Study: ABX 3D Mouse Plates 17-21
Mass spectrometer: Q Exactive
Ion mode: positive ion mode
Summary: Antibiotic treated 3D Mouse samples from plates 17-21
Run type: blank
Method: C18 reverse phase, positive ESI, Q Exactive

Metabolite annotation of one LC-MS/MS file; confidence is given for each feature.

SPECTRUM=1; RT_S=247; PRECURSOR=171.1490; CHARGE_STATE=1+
(89.071 : 1000) [C3H9N2O+ loss of C6H10]
(171.149 : 992) [C9H19N2O+ (precursor)]
(72.045 : 712) [C3H6NO+ loss of C6H13N]
(72.938 : 262)
(83.086 : 161) [C6H11+ loss of C3H8N2O]
(147.969 : 120)
(90.948 : 102)
(116.972 : 74)
(66.063 : 63)
END
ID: Likely formula C9H18N2O ([M+H]+, ion C9H19N2O+). (p = 0.98).
Possible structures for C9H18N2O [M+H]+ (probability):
- 3-Cyclohexyl-1,1-dimethylurea, CN(C)C(=O)NC1CCCCC1, p=0.29
- not listed, p=0.71

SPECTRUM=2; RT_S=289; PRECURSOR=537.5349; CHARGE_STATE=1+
(282.278 : 1000) [C18H36NO+]
(281.295 : 205) [C18H37N2+]
(299.304 : 140)
(283.282 : 73)
(160.133 : 41) [C8H18NO2+]
END
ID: Likely formula C34H68N2O2 ([M+H]+, ion C34H69N2O2+). Likely class: Fatty Acyls. (p = 1.00).
Possible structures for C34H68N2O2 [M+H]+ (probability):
- N-[2-(hexadecanoylamino)ethyl]hexadecanamide, CCCCCCCCCCCCCCCC(=O)NCCNC(=O)CCCCCCCCCCCCCCC, p=0.51
- not listed, p=0.49

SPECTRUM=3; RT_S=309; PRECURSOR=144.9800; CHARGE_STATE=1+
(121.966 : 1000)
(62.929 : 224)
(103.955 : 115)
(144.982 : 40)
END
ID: No confident match or formula.

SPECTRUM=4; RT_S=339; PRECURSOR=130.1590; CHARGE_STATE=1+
(130.159 : 1000) [C8H20N+ (precursor)]
(74.097 : 214) [C4H12N+ loss of C4H8]
(57.070 : 204) [C4H9+ loss of C4H11N]
(87.004 : 126)
(95.026 : 28)
(57.068 : 27)
(66.089 : 22)
END
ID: Composition C8H20N+; not identified further. Likely class: Organonitrogen compounds. (p = 1.00)

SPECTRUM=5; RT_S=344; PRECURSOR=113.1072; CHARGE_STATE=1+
(96.081 : 1000) [C6H10N+ loss of NH3]
(113.107 : 824) [C6H13N2+ (precursor)]
(70.065 : 622) [C4H8N+ loss of C2H5N]
(69.045 : 413) [C3H5N2+ loss of C3H8]
(72.081 : 224) [C4H10N+ loss of C2H3N]
(72.937 : 179)
(83.061 : 63) [C4H7N2+ loss of C2H6]
(71.069 : 62)
(58.066 : 60) [C3H8N+ loss of C3H5N]
(90.948 : 57)
END
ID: Likely formula C6H12N2 ([M+H]+, ion C6H13N2+). (p = 0.96)

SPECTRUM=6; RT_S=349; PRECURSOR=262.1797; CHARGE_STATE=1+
(262.180 : 1000) [C16H24NO2+ (precursor)]
(58.066 : 252) [C3H8N+]
(189.091 : 86) [C12H13O2+ loss of C4H11N]
(57.070 : 56) [C4H9+]
(245.153 : 43) [C16H21O2+ loss of NH3]
(206.117 : 16) [C12H16NO2+ loss of C4H8]
(205.122 : 13) [C13H17O2+ loss of C3H7N]
(149.059 : 13) [C9H9O2+]
(164.106 : 12) [C10H14NO+ loss of C6H10O]
END
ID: Composition C16H24NO2+; not identified further. (p = 1.00)

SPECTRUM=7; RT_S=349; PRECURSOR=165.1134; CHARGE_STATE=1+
(148.087 : 1000) [C8H10N3+ loss of NH3]
(165.113 : 920) [C8H13N4+ (precursor)]
(107.060 : 622) [C6H7N2+ loss of C2H6N2]
(83.060 : 549) [C4H7N2+ loss of C4H6N2]
(124.087 : 501) [C6H10N3+ loss of C2H3N]
(125.082 : 244) [C5H9N4+ loss of C3H4]
(142.967 : 206)
(115.964 : 123)
(113.964 : 70)
(125.071 : 67)
(123.091 : 60) [C7H11N2+ loss of CH2N2]
(66.034 : 55) [C4H4N+ loss of C4H9N3]
(149.082 : 50) [C7H9N4+ loss of CH4]
(59.061 : 45) [C2H7N2+]
(116.972 : 44)
(147.092 : 40)
END
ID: Composition C8H13N4+; not identified further. (p = 1.00)

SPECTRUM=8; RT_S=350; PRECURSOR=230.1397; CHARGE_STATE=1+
(230.140 : 1000) [C12H16N5+ (precursor)]
(148.087 : 301) [C8H10N3+ loss of C4H6N2]
(189.113 : 203) [C10H13N4+ loss of C2H3N]
(58.066 : 66) [C3H8N+]
(172.087 : 37) [C10H10N3+ loss of C2H6N2]
(213.113 : 34) [C12H13N4+ loss of NH3]
(107.060 : 28) [C6H7N2+]
(149.071 : 16)
END
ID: Composition C12H16N5+; not identified further. Likely class: Diazines. (p = 1.00)

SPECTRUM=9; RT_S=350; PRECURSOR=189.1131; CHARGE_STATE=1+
(189.113 : 1000) [C10H13N4+ (precursor)]
(148.087 : 136) [C8H10N3+ loss of C2H3N]
(107.060 : 100) [C6H7N2+ loss of C4H6N2]
(172.087 : 65) [C10H10N3+ loss of NH3]
(149.082 : 18) [C7H9N4+ loss of C3H4]
(149.071 : 15)
(66.034 : 13) [C4H4N+]
(147.092 : 11) [C9H11N2+ loss of CH2N2]
(119.918 : 10)
(106.904 : 10)
(59.970 : 8)
(51.958 : 7)
(75.882 : 7)
END
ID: Composition C10H13N4+; not identified further. Possibly formed in the source. (p = 0.99)

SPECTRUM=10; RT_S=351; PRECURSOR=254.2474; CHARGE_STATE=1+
(254.248 : 1000) [C16H32NO+ (precursor)]
(212.237 : 629) [C14H30N+ loss of C2H2O]
(69.070 : 380) [C5H9+]
(83.085 : 278) [C6H11+]
(60.045 : 262) [C2H6NO+]
(57.070 : 180) [C4H9+]
(97.101 : 144) [C7H13+]
(111.117 : 140) [C8H15+]
(55.055 : 70) [C4H7+]
(125.132 : 51) [C9H17+]
(85.101 : 37) [C6H13+]
(187.010 : 35)
END
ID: Composition C16H32NO+; not identified further. (p = 1.00)

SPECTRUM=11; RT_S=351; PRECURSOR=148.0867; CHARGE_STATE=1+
(148.087 : 1000) [C8H10N3+ (precursor)]
(107.060 : 412) [C6H7N2+ loss of C2H3N]
(123.964 : 231)
(66.034 : 208) [C4H4N+ loss of C4H6N2]
(124.968 : 170)
(64.928 : 87)
(125.071 : 38)
(106.957 : 17)
END
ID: Composition C8H10N3+; not identified further. (p = 1.00)

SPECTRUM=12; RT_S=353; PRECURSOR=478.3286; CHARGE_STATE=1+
(86.096 : 1000) [C5H12N+]
(478.329 : 959) [C24H49NO6P+ (precursor)]
(163.016 : 329) [C5H8O4P+]
(125.000 : 194) [C2H6O4P+]
(419.254 : 135) [C21H40O6P+ loss of C3H9N]
(184.073 : 131) [C5H15NO4P+]
(57.070 : 66) [C4H9+]
(71.073 : 54)
(81.070 : 53) [C6H9+]
(71.085 : 41) [C5H11+]
END
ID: Lipid LPC 16:0 (C24H50NO7P, [M+H-H2O]+); chains and positions are not fixed. (p = 0.93)

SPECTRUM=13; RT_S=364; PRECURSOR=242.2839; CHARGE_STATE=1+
(242.284 : 1000) [C16H36N+ (precursor)]
(57.070 : 520) [C4H9+]
(71.086 : 349) [C5H11+]
(85.101 : 214) [C6H13+]
(208.884 : 46)
END
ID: Composition C16H36N+; not identified further. Likely class: Organonitrogen compounds. (p = 1.00)

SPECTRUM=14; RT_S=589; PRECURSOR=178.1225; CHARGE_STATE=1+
(178.122 : 1000) [C11H16NO+ (precursor)]
(119.049 : 607) [C8H7O+ loss of C3H9N]
(58.066 : 232) [C3H8N+]
(91.054 : 154) [C7H7+ loss of C4H9NO]
(155.974 : 109)
(88.021 : 40)
END
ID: Composition C11H16NO+; not identified further. Likely class: Benzene and substituted derivatives. (p = 1.00).
Possible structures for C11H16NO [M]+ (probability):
- (3-formylphenyl)methyl-trimethylazanium, C[N+](C)(C)Cc1cccc(C=O)c1, p=0.18
- (2-formylphenyl)methyl-trimethylazanium, C[N+](C)(C)Cc1ccccc1C=O, p=0.18
- trimethyl(phenacyl)azanium, C[N+](C)(C)CC(=O)c1ccccc1, p=0.16
- (4-formylphenyl)methyl-trimethylazanium, C[N+](C)(C)Cc1ccc(C=O)cc1, p=0.04
- not listed, p=0.44

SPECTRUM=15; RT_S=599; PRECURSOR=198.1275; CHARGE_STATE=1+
(91.054 : 1000) [C7H7+]
(115.964 : 502)
(133.975 : 151)
(198.128 : 75) [C14H16N+ (precursor)]
(74.938 : 64)
(181.101 : 43) [C14H13+ loss of NH3]
END
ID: Composition C14H16N+; not identified further. Likely class: Benzene and substituted derivatives. (p = 0.97)

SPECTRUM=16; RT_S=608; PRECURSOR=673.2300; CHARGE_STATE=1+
(138.055 : 1000) [C7H8NO2+]
(168.065 : 454) [C8H10NO3+]
(204.086 : 312) [C8H14NO5+]
(290.086 : 145) [C11H16NO8+]
(186.076 : 76) [C8H12NO4+]
(126.055 : 63) [C6H8NO2+]
(197.044 : 51) [C9H9O5+]
(121.028 : 51) [C7H5O2+]
(366.139 : 48) [C14H24NO10+]
(86.097 : 46) [C5H12N+]
(498.025 : 43)
(179.035 : 41) [C9H7O4+]
(215.054 : 40) [C9H11O6+]
END
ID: Composition C25H41N2O19+; not identified further. Likely class: Organooxygen compounds. (p = 1.00).
Possible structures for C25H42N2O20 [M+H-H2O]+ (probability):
- beta-Neup5Gc-(2->6)-Galp-(1->4)-GlcpNAc, CC(=O)NC1C(O)OC(CO)C(OC2OC(COC3(C(=O)O)CC(O)C(NC(=O)CO)C(C(O)C(O)CO)O3)C(O)C(O)C2O)C1O, p=0.09
- alpha-Neup5Gc-(2->3)-Galp-(1->4)-GlcNAcp, CC(=O)NC1C(O)OC(CO)C(OC2OC(CO)C(O)C(OC3(C(=O)O)CC(O)C(NC(=O)CO)C(C(O)C(O)CO)O3)C2O)C1O, p=0.04
- not listed, p=0.87

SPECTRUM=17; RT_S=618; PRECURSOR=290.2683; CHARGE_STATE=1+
(290.268 : 1000) [C16H36NO3+ (precursor)]
(242.248 : 427) [C15H32NO+ loss of CH4O2]
(88.076 : 107) [C4H10NO+]
(74.060 : 82) [C3H8NO+]
(122.081 : 81) [C4H12NO3+]
(56.050 : 59) [C3H6N+]
(58.066 : 54) [C3H8N+]
(118.086 : 36) [C5H12NO2+]
(57.070 : 33) [C4H9+]
(71.086 : 29) [C5H11+]
(243.251 : 27)
END
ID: Composition C16H36NO3+; not identified further. Likely class: Organonitrogen compounds. (p = 0.99)

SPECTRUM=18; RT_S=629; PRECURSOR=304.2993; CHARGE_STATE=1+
(304.299 : 1000) [C21H38N+ (precursor)]
(91.054 : 639) [C7H7+]
(212.237 : 291) [C14H30N+ loss of C7H8]
(58.066 : 227) [C3H8N+]
END
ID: [M]+ of C21H38N: Benzododecinium, CCCCCCCCCCCC[N+](C)(C)Cc1ccccc1, or an isomer much like it. Likely class: Benzene and substituted derivatives. (p = 0.96).
Possible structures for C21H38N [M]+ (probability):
- Benzododecinium, CCCCCCCCCCCC[N+](C)(C)Cc1ccccc1, p=0.48
- not listed, p=0.52

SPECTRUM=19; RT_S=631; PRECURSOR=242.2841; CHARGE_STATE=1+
(242.284 : 1000) [C16H36N+ (precursor)]
(57.070 : 447) [C4H9+]
(71.086 : 329) [C5H11+]
(85.101 : 189) [C6H13+]
(208.884 : 92)
(236.878 : 87)
(231.900 : 44)
(113.964 : 28)
(68.090 : 19)
(82.886 : 18)
END
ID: Composition C16H36N+; not identified further. Likely class: Organonitrogen compounds. (p = 1.00)

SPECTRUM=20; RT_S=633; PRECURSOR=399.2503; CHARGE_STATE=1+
(57.070 : 1000) [C4H9+]
(199.073 : 978) [C6H16O5P+]
(101.096 : 549) [C6H13O+]
(83.086 : 389) [C6H11+]
(55.055 : 361) [C4H7+]
(299.161 : 296) [C12H28O6P+]
(98.984 : 229) [H4O4P+]
(143.010 : 194) [C2H8O5P+]
(184.073 : 124) [C9H12O4+•]
(59.050 : 92) [C3H7O+]
(125.000 : 84) [C2H6O4P+]
(264.268 : 73)
END
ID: [M+H]+ of C18H39O7P: Tri(butoxyethyl)phosphate, CCCCOCCOP(=O)(OCCOCCCC)OCCOCCCC, or an isomer much like it. Likely class: Organic phosphoric acids and derivatives. (p = 0.96).
Possible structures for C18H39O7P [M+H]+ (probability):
- Tri(butoxyethyl)phosphate, CCCCOCCOP(=O)(OCCOCCCC)OCCOCCCC, p=0.48
- not listed, p=0.52

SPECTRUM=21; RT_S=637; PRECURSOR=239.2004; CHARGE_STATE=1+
(99.044 : 1000) [C5H7O2+]
(239.200 : 594) [C15H27O2+ (precursor)]
(69.070 : 324) [C5H9+]
(81.070 : 144) [C6H9+]
(95.085 : 138) [C7H11+]
(89.060 : 128)
(57.070 : 124) [C4H9+]
(85.029 : 123) [C4H5O2+]
(83.086 : 104) [C6H11+]
(109.101 : 92) [C8H13+]
(101.097 : 77) [C6H13O+]
(71.086 : 67) [C5H11+]
(55.055 : 61) [C4H7+]
END
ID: Composition C15H27O2+; not identified further. (p = 1.00)

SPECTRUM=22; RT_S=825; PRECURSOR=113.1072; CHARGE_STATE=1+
(96.081 : 1000) [C6H10N+ loss of NH3]
(113.107 : 843) [C6H13N2+ (precursor)]
(70.065 : 613) [C4H8N+ loss of C2H5N]
(69.045 : 323) [C3H5N2+ loss of C3H8]
(72.937 : 221)
(72.081 : 209) [C4H10N+ loss of C2H3N]
(71.069 : 61)
(90.948 : 60)
(83.060 : 57) [C4H7N2+ loss of C2H6]
(58.065 : 54) [C3H8N+ loss of C3H5N]
(79.054 : 53)
(71.930 : 43)
(81.057 : 43)
END
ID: Likely formula C6H12N2 ([M+H]+, ion C6H13N2+). (p = 0.96)

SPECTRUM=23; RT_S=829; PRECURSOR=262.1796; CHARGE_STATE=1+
(262.180 : 1000) [C16H24NO2+ (precursor)]
(58.066 : 280) [C3H8N+]
(57.070 : 95) [C4H9+]
(189.091 : 61) [C12H13O2+ loss of C4H11N]
(245.154 : 20) [C16H21O2+ loss of NH3]
(73.029 : 16) [C3H5O2+]
(186.049 : 14)
(154.078 : 12)
END
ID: Composition C16H24NO2+; not identified further. (p = 1.00)

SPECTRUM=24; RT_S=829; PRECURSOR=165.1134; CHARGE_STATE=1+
(165.113 : 1000) [C8H13N4+ (precursor)]
(148.087 : 871) [C8H10N3+ loss of NH3]
(83.060 : 585) [C4H7N2+ loss of C4H6N2]
(124.087 : 439) [C6H10N3+ loss of C2H3N]
(107.060 : 432) [C6H7N2+ loss of C2H6N2]
(125.082 : 285) [C5H9N4+ loss of C3H4]
(142.967 : 212)
(115.964 : 103)
(113.964 : 79)
(125.071 : 75)
(123.091 : 62) [C7H11N2+ loss of CH2N2]
(149.082 : 59) [C7H9N4+ loss of CH4]
(59.061 : 54) [C2H7N2+]
(66.034 : 51) [C4H4N+ loss of C4H9N3]
(72.937 : 51)
(147.091 : 42)
(116.972 : 41)
END
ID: Composition C8H13N4+; not identified further. (p = 1.00)

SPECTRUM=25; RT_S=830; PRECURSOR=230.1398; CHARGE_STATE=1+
(230.140 : 1000) [C12H16N5+ (precursor)]
(148.087 : 290) [C8H10N3+ loss of C4H6N2]
(189.113 : 195) [C10H13N4+ loss of C2H3N]
(58.066 : 61) [C3H8N+]
(107.060 : 31) [C6H7N2+]
(172.087 : 30) [C10H10N3+ loss of C2H6N2]
(149.071 : 28)
(213.114 : 14) [C12H13N4+ loss of NH3]
END
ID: Composition C12H16N5+; not identified further. Likely class: Diazines. (p = 1.00)
